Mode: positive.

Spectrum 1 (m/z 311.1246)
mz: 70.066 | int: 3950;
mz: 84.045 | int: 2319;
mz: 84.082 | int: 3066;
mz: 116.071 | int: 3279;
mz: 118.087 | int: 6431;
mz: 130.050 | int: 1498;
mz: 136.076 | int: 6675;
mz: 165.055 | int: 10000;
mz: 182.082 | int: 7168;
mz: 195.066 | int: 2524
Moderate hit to Glutamyltyrosine, NC(CCC(O)=NC(Cc1ccc(O)cc1)C(=O)O)C(=O)O; C14H18N2O6 as [M+H]+. The formula is firmer than the structure. It comes off at 7.8 min.
Peak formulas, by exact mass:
m/z 84.045 C4H6NO+
m/z 130.050 C5H8NO3+
m/z 136.076 C8H10NO+
m/z 165.055 C9H9O3+
m/z 182.082 C9H12NO3+

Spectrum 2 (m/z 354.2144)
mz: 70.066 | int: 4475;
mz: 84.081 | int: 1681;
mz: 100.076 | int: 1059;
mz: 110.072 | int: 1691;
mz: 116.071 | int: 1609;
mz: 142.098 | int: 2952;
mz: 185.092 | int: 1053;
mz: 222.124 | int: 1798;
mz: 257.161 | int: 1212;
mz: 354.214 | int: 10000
Ion C16H28N5O4+, likely [M+H]+ of C16H27N5O4; structure open. Estimated probability 0.98. It comes off at 7.8 min.
Peak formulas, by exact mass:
m/z 70.066 C4H8N+
m/z 84.081 C5H10N+
m/z 100.076 C5H10NO+
m/z 110.072 C5H8N3+
m/z 116.071 C5H10NO2+
m/z 142.098 C6H12N3O+
m/z 185.092 C8H13N2O3+
m/z 222.124 C11H16N3O2+
m/z 257.161 C11H21N4O3+ (loss of C5H7NO)
m/z 354.214 precursor

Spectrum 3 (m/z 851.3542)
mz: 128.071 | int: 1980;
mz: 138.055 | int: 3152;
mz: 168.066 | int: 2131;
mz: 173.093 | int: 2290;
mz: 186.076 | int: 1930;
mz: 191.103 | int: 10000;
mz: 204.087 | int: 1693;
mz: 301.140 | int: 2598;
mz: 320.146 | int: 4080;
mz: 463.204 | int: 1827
Ion C34H55N6O19+, likely [M+H]+ of C34H54N6O19; structure open. Likely class: Carboxylic acids and derivatives. Estimated probability 0.94. It comes off at 7.9 min.
Candidates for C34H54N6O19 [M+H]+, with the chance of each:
6% (NAG)(anNAM)-Aem, CC(=O)NC1C(OC2C3COC(O3)C(NC(C)=O)C2OC(C)C(=O)NC(C)C(=O)NC(CCC(=O)NC(CCCC(N)C(=O)O)C(=O)O)C(=O)O)OC(CO)C(O)C1O
5% CC(=O)NC1C(OC2C3COC(O3)C(NC(C)=O)C2OC(C)C(=O)NC(C)C(=O)NC(CCC(=O)O)C(=O)NC(CCCC(N)C(=O)O)C(=O)O)OC(CO)C(O)C1O
89% none of these
Peak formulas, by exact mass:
m/z 128.071 C6H10NO2+
m/z 138.055 C7H8NO2+
m/z 168.066 C8H10NO3+
m/z 173.093 C7H13N2O3+
m/z 186.076 C8H12NO4+
m/z 191.103 C7H15N2O4+
m/z 204.087 C8H14NO5+
m/z 301.140 C13H21N2O6+

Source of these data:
Organism: Mus musculus
MS platform: Q-Exactive
Study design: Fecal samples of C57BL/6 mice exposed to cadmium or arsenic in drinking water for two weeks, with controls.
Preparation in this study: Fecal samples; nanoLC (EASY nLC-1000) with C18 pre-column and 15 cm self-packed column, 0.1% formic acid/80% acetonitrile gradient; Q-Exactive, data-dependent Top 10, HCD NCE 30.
Material: feces
Medium: drinking water
Time: 2 weeks exposure
Method: nanoLC Q-Exactive positive DDA
Strain: C57BL/6
Project: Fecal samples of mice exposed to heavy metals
